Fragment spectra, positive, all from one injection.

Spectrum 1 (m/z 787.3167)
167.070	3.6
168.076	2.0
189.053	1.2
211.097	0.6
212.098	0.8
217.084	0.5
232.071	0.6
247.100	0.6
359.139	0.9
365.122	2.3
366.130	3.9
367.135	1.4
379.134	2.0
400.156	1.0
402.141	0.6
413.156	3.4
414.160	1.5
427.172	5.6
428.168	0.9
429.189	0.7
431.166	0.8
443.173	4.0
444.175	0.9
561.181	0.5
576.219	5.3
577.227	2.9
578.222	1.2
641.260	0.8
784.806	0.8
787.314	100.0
Likely formula C38H52O16 ([M+Na]+, ion C38H52NaO16+). Retention 5.1 min.
Fragment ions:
- 787.314 C38H52NaO16+ precursor
- 577.227 C27H38NaO12+
- 576.219 C27H37NaO12+•
- 561.181 C22H34NaO15+
- 431.166 C30H23O3+
- 429.189 C22H30NaO7+
- 428.168 C20H28O10+•
- 427.172 C31H23O2+
- 413.156 C30H21O2+
- 402.141 C32H18+•
- 379.134 C26H19O3+
- 366.130 C16H23NaO8+•
- 365.122 C16H22NaO8+
- 232.071 C11H13NaO4+•
- 217.084 C11H14NaO3+
- 211.097 C11H15O4+
- 189.053 C9H10NaO3+
- 167.070 C9H11O3+

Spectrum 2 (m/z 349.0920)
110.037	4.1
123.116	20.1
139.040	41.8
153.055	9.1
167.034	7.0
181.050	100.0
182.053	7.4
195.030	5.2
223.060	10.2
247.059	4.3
Likely formula C17H16O8 ([M+H]+, ion C17H17O8+). Retention 3.8 min.
Fragment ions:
- 195.030 C9H7O5+
- 181.050 C9H9O4+
- 167.034 C8H7O4+
- 153.055 C8H9O3+
- 139.040 C7H7O3+
Candidates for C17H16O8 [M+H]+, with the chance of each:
- 2-(4-hydroxy-3,5-dimethoxyphenyl)chromene-2,3,5,7-tetrol, COc1cc(C2(O)Oc3cc(O)cc(O)c3C=C2O)cc(OC)c1O (0.10)
- COc1cc(OC)c2c(c1)OC(c1cc(O)c(O)c(O)c1)C(O)C2=O (0.03)
- other (0.87)

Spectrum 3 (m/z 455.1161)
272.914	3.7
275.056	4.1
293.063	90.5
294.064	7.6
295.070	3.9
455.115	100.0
Likely formula C18H24O12 ([M+Na]+, ion C18H24NaO12+). Retention 2.1 min.
Fragment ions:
- 455.115 C18H24NaO12+ precursor
- 293.063 C12H14NaO7+
Candidates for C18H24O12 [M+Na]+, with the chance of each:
- Griselinoside, COC(=O)C1=COC(OC2OC(CO)C(O)C(O)C2O)C2C(C(=O)OC)CC(=O)C12 (0.15)
- Asperulosidic acid, CC(=O)OCC1=CC(O)C2C(C(=O)O)=COC(OC3OC(CO)C(O)C(O)C3O)C12 (0.10)
- other (0.75)

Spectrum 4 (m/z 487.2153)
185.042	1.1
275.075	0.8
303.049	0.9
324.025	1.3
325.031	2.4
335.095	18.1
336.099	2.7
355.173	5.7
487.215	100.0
Likely formula C21H36O11 ([M+Na]+, ion C21H36NaO11+). Retention 4.0 min.
Fragment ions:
- 487.215 C21H36NaO11+ precursor
- 355.173 C16H28NaO7+
- 335.095 C11H20NaO10+
- 275.075 C9H16NaO8+

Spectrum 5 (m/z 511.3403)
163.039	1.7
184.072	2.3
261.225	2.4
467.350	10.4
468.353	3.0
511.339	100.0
Likely formula C30H48O5 ([M+Na]+, ion C30H48NaO5+). Class: Prenol lipids. Retention 6.2 min.
Fragment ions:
- 511.339 C30H48NaO5+ precursor
- 467.350 C29H48NaO3+ (loss of CO2)
- 163.039 C9H7O3+
Candidates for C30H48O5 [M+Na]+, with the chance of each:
- Asiatic Acid, CC1CCC2(C(=O)O)CCC3(C)C(=CCC4C5(C)CC(O)C(O)C(C)(CO)C5CCC43C)C2C1C (0.38)
- bayogenin, CC1(C)CCC2(C(=O)O)CCC3(C)C(=CCC4C5(C)CC(O)C(O)C(C)(CO)C5CCC43C)C2C1 (0.24)
- CC1(C)CCC2(C(=O)O)CCC3(C)C(=CCC4C5(CO)CC(O)C(O)C(C)(C)C5CCC43C)C2C1 (0.03)
- other (0.35)

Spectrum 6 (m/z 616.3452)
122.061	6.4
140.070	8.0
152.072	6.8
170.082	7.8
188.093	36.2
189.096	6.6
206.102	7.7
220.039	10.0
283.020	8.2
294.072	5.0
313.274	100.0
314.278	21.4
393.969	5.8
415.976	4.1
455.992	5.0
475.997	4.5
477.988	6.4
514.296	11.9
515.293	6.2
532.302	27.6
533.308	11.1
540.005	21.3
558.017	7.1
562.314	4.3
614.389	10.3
Likely formula C27H54NO12P ([M+H]+, ion C27H55NO12P+). Class: Glycerophospholipids. Retention 7.0 min.
Fragment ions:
- 562.314 C27H49NO9P+ (loss of 3 H2O)
- 313.274 C19H37O3+
- 206.102 C8H16NO5+
- 188.093 C8H14NO4+
- 170.082 C8H12NO3+
- 152.072 C8H10NO2+
- 140.070 C7H10NO2+
- 122.061 C7H8NO+
Candidates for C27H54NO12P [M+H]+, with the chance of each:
- CCCCCCCCCCCCCCCC(=O)OCC(O)COP(=O)(O)OCCNCC1(O)OCC(O)C(O)C1O (0.41)
- CCCCCCCCCCCCCCCC(=O)OC(CO)COP(=O)(O)OCCNCC1(O)OCC(O)C(O)C1O (0.13)
- other (0.46)

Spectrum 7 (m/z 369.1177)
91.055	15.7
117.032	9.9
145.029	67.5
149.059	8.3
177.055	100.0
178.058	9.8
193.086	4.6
Likely formula C17H20O9 ([M+H]+, ion C17H21O9+). Retention 3.7 min.
Fragment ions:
- 193.086 C11H13O3+
- 177.055 C10H9O3+
- 145.029 C9H5O2+
- 91.055 C7H7+
Candidates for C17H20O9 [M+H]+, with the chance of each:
- 3-O-Feruloylquinic acid, COc1cc(C=CC(=O)OC2CC(O)(C(=O)O)CC(O)C2O)ccc1O (0.05)
- 4-Feruloylquinic acid, COc1cc(C=CC(=O)OC2C(O)CC(O)(C(=O)O)CC2O)ccc1O (0.05)
- other (0.90)

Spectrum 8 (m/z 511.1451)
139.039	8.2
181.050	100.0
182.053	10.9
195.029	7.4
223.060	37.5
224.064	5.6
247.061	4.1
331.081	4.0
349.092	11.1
Likely formula C23H26O13 ([M+H]+, ion C23H27O13+). Retention 3.8 min.
Fragment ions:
- 349.092 C17H17O8+
- 331.081 C17H15O7+
- 247.061 C13H11O5+
- 223.060 C11H11O5+
- 195.029 C9H7O5+
- 181.050 C9H9O4+
- 139.039 C7H7O3+
Candidates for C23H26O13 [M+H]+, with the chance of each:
- COc1cc(C(=O)C(=Cc2c(O)cc(O)cc2O)OC2OC(CO)C(O)C(O)C2O)cc(OC)c1O (0.10)
- other (0.90)

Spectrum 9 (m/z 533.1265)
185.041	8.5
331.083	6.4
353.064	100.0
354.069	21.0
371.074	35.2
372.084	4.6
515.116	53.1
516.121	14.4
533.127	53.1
Likely formula C23H26O13 ([M+Na]+, ion C23H26NaO13+). Retention 3.5 min.
Fragment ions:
- 533.127 C23H26NaO13+ precursor
- 515.116 C23H24NaO12+ (loss of H2O)
- 371.074 C17H16NaO8+
- 353.064 C17H14NaO7+

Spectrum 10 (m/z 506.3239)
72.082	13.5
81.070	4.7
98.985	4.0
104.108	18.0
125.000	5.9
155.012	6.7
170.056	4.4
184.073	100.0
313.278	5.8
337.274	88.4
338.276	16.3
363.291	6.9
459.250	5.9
Likely formula C25H48NO7P ([M+H]+, ion C25H49NO7P+). Class: Glycerophospholipids. Retention 7.0 min.
Fragment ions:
- 363.291 C23H39O3+
- 337.274 C21H37O3+
- 184.073 C5H15NO4P+
- 125.000 C2H6O4P+
- 104.108 C5H14NO+
- 98.985 H4O4P+
- 81.070 C6H9+
- 72.082 C4H10N+
Candidates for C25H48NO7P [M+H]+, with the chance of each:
- CCCCCC=CCC=CCCCCCCCC(=O)OCC(O)COP(=O)(O)OCCN(C)C (in silico) (0.19)
- CCCCCC=CCC=CCCCCCCCC(=O)OC(CO)COP(=O)(O)OCCN(C)C (0.07)
- other (0.74)

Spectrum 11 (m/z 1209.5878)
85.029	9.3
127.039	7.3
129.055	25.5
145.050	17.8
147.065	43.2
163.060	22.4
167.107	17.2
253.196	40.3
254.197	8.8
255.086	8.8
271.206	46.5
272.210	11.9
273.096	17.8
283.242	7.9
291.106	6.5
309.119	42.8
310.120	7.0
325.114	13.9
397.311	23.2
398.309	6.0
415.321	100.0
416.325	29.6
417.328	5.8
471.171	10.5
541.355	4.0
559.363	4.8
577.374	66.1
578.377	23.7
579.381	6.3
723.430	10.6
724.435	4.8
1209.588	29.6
Composition C57H93O27+; not identified further. Class: Steroids and steroid derivatives. Retention 4.7 min.
Fragment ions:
- 1209.588 C57H93O27+ precursor
- 471.171 C18H31O14+
- 415.321 C27H43O3+
- 397.311 C27H41O2+
- 325.114 C12H21O10+
- 309.119 C12H21O9+
- 283.242 C21H31+
- 271.206 C19H27O+
- 253.196 C19H25+
- 167.107 C10H15O2+
- 163.060 C6H11O5+
- 147.065 C6H11O4+
- 145.050 C6H9O4+
- 129.055 C6H9O3+
- 127.039 C6H7O3+
- 85.029 C4H5O2+
Candidates, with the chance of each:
- CC1CCC2(OC1)OC1CC3C4CC=C5CC(OC6OC(CO)C(OC7OC(CO)C(O)C(OC8OC(COC9OC(CO)C(O)C(O)C9O)C(O)C(O)C8O)C7O)C(O)C6OC6OC(C)C(O)C(O)C6O)CCC5(C)C4CCC3(C)C1C2C as [M+H]+ (0.08)
- CC1=C(CCC(C)COC2OC(CO)C(O)C(O)C2O)OC2CC3C4CC=C5CC(OC6OC(CO)C(OC7OC(CO)C(O)C(OC8OC(CO)C(O)C(O)C8O)C7O)C(O)C6OC6OC(C)C(O)C(O)C6O)CCC5(C)C4CCC3(C)C12 as [M+H]+ (0.07)
- Trigoneoside XIIIa, CC(CCC1(O)OC2CC3C4CC=C5CC(OC6OC(CO)C(OC7OC(CO)C(O)C(OC8OC(CO)C(O)C(O)C8O)C7O)C(O)C6OC6OC(C)C(O)C(O)C6O)CCC5(C)C4CCC3(C)C2C1C)COC1OC(CO)C(O)C(O)C1O as [M+H-H2O]+ (0.05)
- other (0.80)

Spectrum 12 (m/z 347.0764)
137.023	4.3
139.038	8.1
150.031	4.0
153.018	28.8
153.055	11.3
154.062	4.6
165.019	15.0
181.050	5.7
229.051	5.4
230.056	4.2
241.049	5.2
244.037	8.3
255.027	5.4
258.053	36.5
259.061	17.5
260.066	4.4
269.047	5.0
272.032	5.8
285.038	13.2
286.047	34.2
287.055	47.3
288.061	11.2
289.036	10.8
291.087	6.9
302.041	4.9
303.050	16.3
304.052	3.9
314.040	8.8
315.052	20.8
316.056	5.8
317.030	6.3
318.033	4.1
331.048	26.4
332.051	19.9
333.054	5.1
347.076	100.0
Syringetin, COc1cc(-c2oc3cc(O)cc(O)c3c(=O)c2O)cc(OC)c1O or a close isomer (C17H14O8, [M+H]+). Retention 4.5 min.
Fragment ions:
- 347.076 C17H15O8+ precursor
- 317.030 C15H9O8+ (loss of C2H6)
- 315.052 C16H11O7+ (loss of CH4O)
- 303.050 C15H11O7+ (loss of C2H4O)
- 291.087 C15H15O6+ (loss of C2O2)
- 289.036 C14H9O7+ (loss of C3H6O)
- 287.055 C15H11O6+ (loss of C2H4O2)
- 272.032 C14H8O6+•
- 259.061 C14H11O5+ (loss of C3H4O3)
- 258.053 C14H10O5+•
- 244.037 C13H8O5+•
- 229.051 C13H9O4+
- 181.050 C9H9O4+
- 165.019 C8H5O4+
- 153.055 C8H9O3+
- 153.018 C7H5O4+
- 137.023 C7H5O3+
Candidates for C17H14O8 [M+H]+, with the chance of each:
- Syringetin, COc1cc(-c2oc3cc(O)cc(O)c3c(=O)c2O)cc(OC)c1O (0.16)
- other (0.84)

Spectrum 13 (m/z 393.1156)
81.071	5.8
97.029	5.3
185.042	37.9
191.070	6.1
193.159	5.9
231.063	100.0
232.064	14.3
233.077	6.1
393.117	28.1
Composition C17H22NaO9+; not identified further. Retention 3.9 min.
Fragment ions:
- 393.117 C17H22NaO9+ precursor
- 231.063 C11H12NaO4+
- 193.159 C13H21O+
- 191.070 C11H11O3+
- 185.042 C6H10NaO5+
- 97.029 C5H5O2+
- 81.071 C6H9+

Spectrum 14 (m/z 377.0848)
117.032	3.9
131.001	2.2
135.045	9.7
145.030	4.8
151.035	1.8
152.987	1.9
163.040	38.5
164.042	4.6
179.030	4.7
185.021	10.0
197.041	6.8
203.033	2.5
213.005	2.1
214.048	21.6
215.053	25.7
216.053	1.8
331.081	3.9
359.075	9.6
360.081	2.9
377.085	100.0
Chlorogenic Acid, O=C(C=Cc1ccc(O)c(O)c1)OC1CC(O)(C(=O)O)CC(O)C1O or a close isomer (C16H18O9, [M+Na]+). Retention 3.2 min.
Fragment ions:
- 377.085 C16H18NaO9+ precursor
- 359.075 C16H16NaO8+ (loss of H2O)
- 331.081 C15H16NaO7+ (loss of CH2O2)
- 215.053 C7H12NaO6+
- 214.048 C9H10O6+•
- 203.033 C9H8NaO4+
- 185.021 C9H6NaO3+
- 163.040 C9H7O3+
- 145.030 C9H5O2+
- 135.045 C8H7O2+
- 117.032 C6H6NaO+
Candidates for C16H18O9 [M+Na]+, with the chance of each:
- Chlorogenic Acid, O=C(C=Cc1ccc(O)c(O)c1)OC1CC(O)(C(=O)O)CC(O)C1O (0.27)
- Cryptochlorogenic acid, O=C(C=Cc1ccc(O)c(O)c1)OC1C(O)CC(O)(C(=O)O)CC1O (0.08)
- 1-Caffeoylquinic acid, O=C(C=Cc1ccc(O)c(O)c1)OC1(C(=O)O)CC(O)C(O)C(O)C1 (0.07)
- O=C(C=Cc1ccc(O)c(O)c1)OC1CCCC(O)(C(=O)O)C1(O)O (0.04)
- O=C(C=Cc1ccc(O)c(O)c1)OC1CC(C(=O)O)C(O)C(O)C1O (0.04)
- other (0.50)

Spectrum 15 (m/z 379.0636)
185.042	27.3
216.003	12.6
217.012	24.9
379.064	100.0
Likely formula C15H16O10 ([M+Na]+, ion C15H16NaO10+). Retention 1.6 min.
Fragment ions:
- 379.064 C15H16NaO10+ precursor
- 217.012 C9H6NaO5+
- 216.003 C9H5NaO5+•
- 185.042 C6H10NaO5+

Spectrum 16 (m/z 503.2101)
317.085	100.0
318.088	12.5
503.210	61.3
Likely formula C21H36O12 ([M+Na]+, ion C21H36NaO12+). Retention 3.8 min.
Fragment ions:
- 503.210 C21H36NaO12+ precursor
- 317.085 C11H18NaO9+

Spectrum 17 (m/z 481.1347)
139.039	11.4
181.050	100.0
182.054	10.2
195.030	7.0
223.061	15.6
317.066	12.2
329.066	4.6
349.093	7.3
Likely formula C22H24O12 ([M+H]+, ion C22H25O12+). Retention 3.9 min.
Fragment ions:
- 349.093 C17H17O8+
- 329.066 C17H13O7+
- 317.066 C16H13O7+
- 223.061 C11H11O5+
- 195.030 C9H7O5+
- 181.050 C9H9O4+
- 139.039 C7H7O3+

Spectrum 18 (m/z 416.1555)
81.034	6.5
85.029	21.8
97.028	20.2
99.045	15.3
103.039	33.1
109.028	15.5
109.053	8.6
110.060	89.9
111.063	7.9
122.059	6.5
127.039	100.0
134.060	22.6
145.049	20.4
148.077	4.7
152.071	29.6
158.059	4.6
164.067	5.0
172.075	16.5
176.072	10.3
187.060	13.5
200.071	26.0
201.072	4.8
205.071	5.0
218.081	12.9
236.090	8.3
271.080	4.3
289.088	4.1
Likely formula C18H25NO10 ([M+H]+, ion C18H26NO10+). Class: Saccharolipids. Retention 3.1 min.
Fragment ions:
- 218.081 C12H12NO3+
- 205.071 C8H13O6+
- 200.071 C12H10NO2+
- 187.060 C8H11O5+
- 152.071 C8H10NO2+
- 148.077 C9H10NO+
- 134.060 C8H8NO+
- 127.039 C6H7O3+
- 110.060 C6H8NO+
- 109.028 C6H5O2+
- 103.039 C4H7O3+
- 99.045 C5H7O2+
- 97.028 C5H5O2+
- 85.029 C4H5O2+
- 81.034 C5H5O+
Candidates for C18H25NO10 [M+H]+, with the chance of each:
- CC(O)(CC(=O)O)CC(=O)OCC1OC(Oc2ccc(N)cc2)C(O)C(O)C1O (in silico) (0.10)
- other (0.90)

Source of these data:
Source given for the study: food metagenome
Acquired on: maXis
Preparation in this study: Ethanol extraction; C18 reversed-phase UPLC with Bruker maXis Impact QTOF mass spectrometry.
Study design: Untargeted metabolomics of food samples from a human diet study, extracted with ethanol and analysed by LC-MS on a QTOF instrument.
Sample metadata: extract: ethanol; method: C18 RP-UPLC, Bruker maXis Impact QTOF; material: food
Dataset: ONR - Human Diet - QTOF
